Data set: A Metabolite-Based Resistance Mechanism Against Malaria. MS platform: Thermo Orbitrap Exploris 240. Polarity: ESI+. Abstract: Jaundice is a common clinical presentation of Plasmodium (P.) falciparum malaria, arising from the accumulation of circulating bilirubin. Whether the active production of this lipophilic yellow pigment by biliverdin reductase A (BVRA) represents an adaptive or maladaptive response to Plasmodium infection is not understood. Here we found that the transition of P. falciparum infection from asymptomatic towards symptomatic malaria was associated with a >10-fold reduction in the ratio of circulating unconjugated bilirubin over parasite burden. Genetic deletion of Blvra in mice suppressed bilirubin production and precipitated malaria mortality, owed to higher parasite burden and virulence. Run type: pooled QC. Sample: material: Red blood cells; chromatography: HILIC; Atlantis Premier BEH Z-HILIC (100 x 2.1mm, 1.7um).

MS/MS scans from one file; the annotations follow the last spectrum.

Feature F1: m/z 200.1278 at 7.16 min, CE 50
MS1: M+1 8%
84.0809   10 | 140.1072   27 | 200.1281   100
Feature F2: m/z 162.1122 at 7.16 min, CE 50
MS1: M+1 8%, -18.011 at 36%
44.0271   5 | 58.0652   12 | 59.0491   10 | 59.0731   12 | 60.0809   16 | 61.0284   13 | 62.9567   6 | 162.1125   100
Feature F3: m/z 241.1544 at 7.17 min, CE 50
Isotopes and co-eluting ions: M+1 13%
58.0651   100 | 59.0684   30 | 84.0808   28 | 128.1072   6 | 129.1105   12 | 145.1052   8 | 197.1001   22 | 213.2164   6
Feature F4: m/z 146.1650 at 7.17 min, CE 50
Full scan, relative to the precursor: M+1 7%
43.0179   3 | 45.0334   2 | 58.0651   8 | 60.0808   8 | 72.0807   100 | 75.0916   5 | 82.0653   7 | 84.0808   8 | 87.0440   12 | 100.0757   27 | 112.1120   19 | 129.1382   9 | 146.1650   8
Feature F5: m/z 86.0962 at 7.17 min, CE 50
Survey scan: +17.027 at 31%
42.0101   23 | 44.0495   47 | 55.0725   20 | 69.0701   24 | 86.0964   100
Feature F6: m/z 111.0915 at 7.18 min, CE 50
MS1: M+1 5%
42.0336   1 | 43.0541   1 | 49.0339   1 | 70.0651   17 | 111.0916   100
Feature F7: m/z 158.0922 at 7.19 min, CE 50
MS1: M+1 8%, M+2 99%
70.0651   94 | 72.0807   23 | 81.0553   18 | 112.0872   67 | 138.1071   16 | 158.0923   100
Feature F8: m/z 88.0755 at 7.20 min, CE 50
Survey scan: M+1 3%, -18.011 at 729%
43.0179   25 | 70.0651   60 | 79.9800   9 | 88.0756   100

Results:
F1 (200.1278): Composition C10H18NO3+; not identified further.
Assigned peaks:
84.0809 C5H10N+
140.1072 C8H14NO+
200.1281 precursor
F2 (162.1122): Composition C7H16NO3+; not identified further.
Assigned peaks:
58.0652 C3H8N+
59.0491 C3H7O+
60.0809 C3H10N+
61.0284 C2H5O2+
162.1125 precursor
F3 (241.1544): Composition C12H21N2O3+; not identified further.
Candidates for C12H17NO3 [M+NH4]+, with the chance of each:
15% Ethamivan, CCN(CC)C(=O)c1ccc(O)c(OC)c1
85% other
Assigned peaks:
58.0651 C3H8N+
84.0808 C5H10N+
128.1072 C7H14NO+
F4 (146.1650): C7H19N3, seen as [M+H]+; assigned to spermidine, NCCCCNCCCN. Likely class: Organonitrogen compounds.
Candidates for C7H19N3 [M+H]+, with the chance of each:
92% spermidine, NCCCCNCCCN
8% other
Assigned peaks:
58.0651 C3H8N+
60.0808 C3H10N+
72.0807 C4H10N+
75.0916 C3H11N2+
129.1382 C7H17N2+
146.1650 precursor
F5 (86.0962): Composition C5H12N+; not identified further. May be an in-source fragment.
Assigned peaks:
44.0495 C2H6N+
69.0701 C5H9+
86.0964 precursor
F6 (111.0915): Composition C6H11N2+; not identified further.
Assigned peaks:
42.0336 C2H4N+
70.0651 C4H8N+
111.0916 precursor
F7 (158.0922): Likely formula C6H11N3O2 ([M+H]+, ion C6H12N3O2+).
Assigned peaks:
70.0651 C4H8N+
72.0807 C4H10N+
112.0872 C5H10N3+
158.0923 precursor
F8 (88.0755): Composition C4H10NO+; not identified further. May be an in-source fragment.
Assigned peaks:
43.0179 C2H3O+
70.0651 C4H8N+
88.0756 precursor
